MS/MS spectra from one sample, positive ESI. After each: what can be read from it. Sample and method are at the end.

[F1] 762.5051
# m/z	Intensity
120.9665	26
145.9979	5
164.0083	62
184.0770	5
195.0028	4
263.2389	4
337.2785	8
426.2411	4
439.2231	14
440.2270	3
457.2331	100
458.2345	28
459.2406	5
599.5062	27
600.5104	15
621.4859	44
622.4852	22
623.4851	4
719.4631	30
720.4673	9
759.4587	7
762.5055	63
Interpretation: Likely formula C41H74NO8P ([M+Na]+, ion C41H74NNaO8P+). Estimated probability 0.93. RT 697 s.
Assigned peaks: 762.5055 C41H74NNaO8P+ (precursor); 719.4631 C39H69NaO8P+ loss of C2H5N; 195.0028 C3H9NaO6P+; 164.0083 C2H8NNaO4P+; 145.9979 C2H6NNaO3P+

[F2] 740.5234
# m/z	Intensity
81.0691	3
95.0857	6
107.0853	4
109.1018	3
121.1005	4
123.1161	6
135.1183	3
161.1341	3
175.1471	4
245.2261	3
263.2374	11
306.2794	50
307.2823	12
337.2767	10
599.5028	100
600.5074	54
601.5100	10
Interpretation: PE 36:4, C41H74NO8P, [M+H]+; phosphatidylethanolamine by its class-specific fragments. RT 712 s.
Assigned peaks: 599.5028 C39H67O4+; 306.2794 C20H36NO+; 263.2374 C18H31O+; 123.1161 C9H15+; 121.1005 C9H13+; 95.0857 C7H11+

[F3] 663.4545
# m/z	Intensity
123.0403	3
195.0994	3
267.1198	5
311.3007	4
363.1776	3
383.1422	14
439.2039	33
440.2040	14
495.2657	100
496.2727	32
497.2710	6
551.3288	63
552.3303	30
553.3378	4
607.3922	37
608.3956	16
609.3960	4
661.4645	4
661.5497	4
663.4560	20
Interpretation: Neutral formula C42H63O4P ([M+H]+); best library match Tris(2,4-di-tert-butylphenyl)phosphate, SMILES c1(C(C)(C)C)ccc(OP(=O)(Oc2ccc(C(C)(C)C)cc2C(C)(C)C)Oc2ccc(C(C)(C)C)cc2C(C)(C)C)c(C(C)(C)C)c1. RT 724 s.
Assigned peaks: 663.4560 C42H64O4P+ (precursor); 607.3922 C38H56O4P+ loss of C4H8; 551.3288 C34H48O4P+; 496.2727 C30H41O4P+•; 495.2657 C30H40O4P+; 439.2039 C26H32O4P+

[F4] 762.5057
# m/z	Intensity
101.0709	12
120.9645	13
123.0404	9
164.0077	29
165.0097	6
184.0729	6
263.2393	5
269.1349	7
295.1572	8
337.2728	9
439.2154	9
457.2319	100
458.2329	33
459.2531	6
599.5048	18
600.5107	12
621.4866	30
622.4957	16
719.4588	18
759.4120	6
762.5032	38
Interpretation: Composition C41H74NNaO8P+; not identified further. Class: Glycerophospholipids. Estimated probability 0.94. RT 730 s.
Assigned peaks: 762.5032 C41H74NNaO8P+ (precursor); 622.4957 C37H69NO4P+; 599.5048 C39H67O4+; 457.2319 C21H39NaO7P+; 337.2728 C21H37O3+; 269.1349 C12H22NaO5+; 164.0077 C2H8NNaO4P+

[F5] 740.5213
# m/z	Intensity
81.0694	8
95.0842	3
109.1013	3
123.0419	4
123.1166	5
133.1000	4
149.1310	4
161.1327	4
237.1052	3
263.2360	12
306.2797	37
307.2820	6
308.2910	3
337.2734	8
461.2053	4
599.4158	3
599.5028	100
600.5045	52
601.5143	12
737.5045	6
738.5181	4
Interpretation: phosphatidylethanolamine; PE 36:4; C41H74NO8P; [M+H]+. RT 784 s.
Assigned peaks: 599.5028 C39H67O4+; 337.2734 C21H37O3+; 306.2797 C20H36NO+; 263.2360 C18H31O+; 123.1166 C9H15+; 81.0694 C6H9+

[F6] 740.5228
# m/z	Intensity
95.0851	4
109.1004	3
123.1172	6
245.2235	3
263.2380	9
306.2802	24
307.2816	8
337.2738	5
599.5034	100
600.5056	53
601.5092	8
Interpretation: phosphatidylethanolamine; PE 36:4; C41H74NO8P; [M+H]+. RT 786 s.
Assigned peaks: 599.5034 C39H67O4+; 337.2738 C21H37O3+; 123.1172 C9H15+; 95.0851 C7H11+

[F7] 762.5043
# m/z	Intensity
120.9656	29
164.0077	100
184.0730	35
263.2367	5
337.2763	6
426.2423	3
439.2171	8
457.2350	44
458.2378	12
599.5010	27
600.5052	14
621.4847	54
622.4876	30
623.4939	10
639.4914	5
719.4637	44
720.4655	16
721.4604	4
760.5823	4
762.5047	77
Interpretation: Composition C41H74NNaO8P+; not identified further. Estimated probability 0.95. RT 787 s.
Assigned peaks: 762.5047 C41H74NNaO8P+ (precursor); 719.4637 C39H69NaO8P+ loss of C2H5N; 621.4847 C39H66NaO4+; 457.2350 C23H38O7P+; 263.2367 C18H31O+; 164.0077 C2H8NNaO4P+

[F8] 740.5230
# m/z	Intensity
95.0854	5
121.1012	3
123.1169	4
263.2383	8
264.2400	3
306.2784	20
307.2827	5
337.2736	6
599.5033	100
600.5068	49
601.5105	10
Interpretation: [M+H]+ of PE 36:4, C41H74NO8P (rule-based lipid annotation). RT 788 s.
Assigned peaks: 599.5033 C39H67O4+; 337.2736 C21H37O3+; 306.2784 C20H36NO+; 123.1169 C9H15+; 95.0854 C7H11+

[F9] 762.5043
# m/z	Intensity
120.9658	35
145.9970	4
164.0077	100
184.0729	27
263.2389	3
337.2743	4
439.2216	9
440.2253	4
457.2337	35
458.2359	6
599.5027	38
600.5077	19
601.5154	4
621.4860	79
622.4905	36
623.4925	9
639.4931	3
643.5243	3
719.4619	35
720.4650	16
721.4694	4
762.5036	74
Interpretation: Composition C41H74NNaO8P+; not identified further. Class: Glycerophospholipids. Estimated probability 0.95. RT 788 s.
Assigned peaks: 762.5036 C41H74NNaO8P+ (precursor); 719.4619 C39H69NaO8P+ loss of C2H5N; 599.5027 C39H67O4+; 439.2216 C21H37NaO6P+; 337.2743 C21H37O3+; 164.0077 C2H8NNaO4P+; 145.9970 C2H6NNaO3P+

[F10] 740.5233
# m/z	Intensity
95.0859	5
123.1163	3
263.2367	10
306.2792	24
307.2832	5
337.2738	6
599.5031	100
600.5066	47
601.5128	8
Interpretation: [M+H]+ of PE 36:4, C41H74NO8P (rule-based lipid annotation). RT 789 s.
Assigned peaks: 599.5031 C39H67O4+; 337.2738 C21H37O3+; 306.2792 C20H36NO+; 263.2367 C18H31O+; 95.0859 C7H11+

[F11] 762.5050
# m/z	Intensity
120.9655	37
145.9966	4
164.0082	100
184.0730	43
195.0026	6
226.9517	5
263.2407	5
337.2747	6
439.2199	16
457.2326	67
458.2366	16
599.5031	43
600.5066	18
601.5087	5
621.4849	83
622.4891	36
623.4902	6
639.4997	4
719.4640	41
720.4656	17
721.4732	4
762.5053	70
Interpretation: Composition C41H74NNaO8P+; not identified further. Class: Glycerophospholipids. Estimated probability 0.94. RT 790 s.
Assigned peaks: 762.5053 C41H74NNaO8P+ (precursor); 719.4640 C39H69NaO8P+ loss of C2H5N; 599.5031 C39H67O4+; 457.2326 C21H39NaO7P+; 195.0026 C3H9NaO6P+; 164.0082 C2H8NNaO4P+

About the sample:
Source given for the study: food metagenome
Instrument: maXis
Preparation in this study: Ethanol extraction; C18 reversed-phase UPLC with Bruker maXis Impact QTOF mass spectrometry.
Method: C18 RP-UPLC, Bruker maXis Impact QTOF
Material: food
Extract: ethanol
Title: ONR - Human Diet - QTOF
